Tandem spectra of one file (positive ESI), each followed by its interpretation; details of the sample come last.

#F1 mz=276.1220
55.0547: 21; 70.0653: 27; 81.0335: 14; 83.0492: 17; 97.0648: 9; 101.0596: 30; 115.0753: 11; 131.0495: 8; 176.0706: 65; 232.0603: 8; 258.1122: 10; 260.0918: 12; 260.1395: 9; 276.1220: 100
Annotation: Assigned ions: 176.0706 C10H10NO2+, 101.0596 C5H9O2+, 70.0653 C4H8N+. Ion formula C15H18NO4+; adduct and structure open. Eluted at 138 s.

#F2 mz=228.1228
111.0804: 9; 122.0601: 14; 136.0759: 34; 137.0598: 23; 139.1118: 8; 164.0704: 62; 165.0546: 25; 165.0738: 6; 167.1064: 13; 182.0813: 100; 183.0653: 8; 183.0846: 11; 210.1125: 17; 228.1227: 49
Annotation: Assigned ions: 210.1125 C11H16NO3+, 182.0813 C9H12NO3+, 165.0546 C9H9O3+, 164.0704 C9H10NO2+, 137.0598 C8H9O2+, 136.0759 C8H10NO+. Ion formula C11H18NO4+; adduct and structure open. Eluted at 139 s.

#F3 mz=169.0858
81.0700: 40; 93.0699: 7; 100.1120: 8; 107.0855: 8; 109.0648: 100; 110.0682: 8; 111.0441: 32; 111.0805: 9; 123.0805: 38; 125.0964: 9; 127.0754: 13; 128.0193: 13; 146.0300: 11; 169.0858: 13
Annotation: Unassigned. Eluted at 140 s.

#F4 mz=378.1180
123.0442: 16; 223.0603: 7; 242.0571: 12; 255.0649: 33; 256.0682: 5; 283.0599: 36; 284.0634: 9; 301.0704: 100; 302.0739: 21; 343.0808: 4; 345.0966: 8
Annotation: C18H20NO8+; most likely C18H16O8 as [M+NH4]+. No structure assigned. Eluted at 141 s.

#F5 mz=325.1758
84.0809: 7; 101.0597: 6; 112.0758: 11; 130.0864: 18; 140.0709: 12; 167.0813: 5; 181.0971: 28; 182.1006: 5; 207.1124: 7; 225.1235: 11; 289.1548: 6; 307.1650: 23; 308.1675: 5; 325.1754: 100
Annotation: Peaks explained: 307.1650 C16H23N2O4+, 181.0971 C9H13N2O2+, 130.0864 C6H12NO2+. Ion formula C16H25N2O5+; adduct and structure open. Eluted at 143 s.

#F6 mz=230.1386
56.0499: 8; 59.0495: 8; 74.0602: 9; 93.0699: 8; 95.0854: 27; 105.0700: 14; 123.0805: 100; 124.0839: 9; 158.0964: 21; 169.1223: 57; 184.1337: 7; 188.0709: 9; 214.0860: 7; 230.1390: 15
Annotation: Fragments: 169.1223 C10H17O2+, 123.0805 C8H11O+, 95.0854 C7H11+. Ion formula C11H20NO4+; adduct and structure open. Eluted at 143 s.

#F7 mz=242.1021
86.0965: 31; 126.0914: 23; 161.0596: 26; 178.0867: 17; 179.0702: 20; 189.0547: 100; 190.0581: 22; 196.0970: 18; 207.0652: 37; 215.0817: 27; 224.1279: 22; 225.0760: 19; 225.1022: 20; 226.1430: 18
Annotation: Peaks explained: 207.0652 C11H11O4+, 189.0547 C11H9O3+, 161.0596 C10H9O2+. Ion formula C11H16NO5+; adduct and structure open. Eluted at 144 s.

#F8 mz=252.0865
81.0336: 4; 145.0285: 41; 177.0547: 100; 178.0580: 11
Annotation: Fragment formulas: 177.0547 C10H9O3+, 145.0285 C9H5O2+, 81.0336 C5H5O+. Ion formula C12H14NO5+; adduct and structure open. Eluted at 146 s.

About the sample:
Source: Homo sapiens
Instrument: Q Exactive
Preparation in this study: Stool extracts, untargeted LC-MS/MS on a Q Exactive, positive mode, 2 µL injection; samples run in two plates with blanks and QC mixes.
Clinical group: schizophrenia
Method: positive mode, Q Exactive
Material: stool
Project: Schizophrenia and aging study
Keywords: Metabolomics, Stool, LC/MS
MassIVE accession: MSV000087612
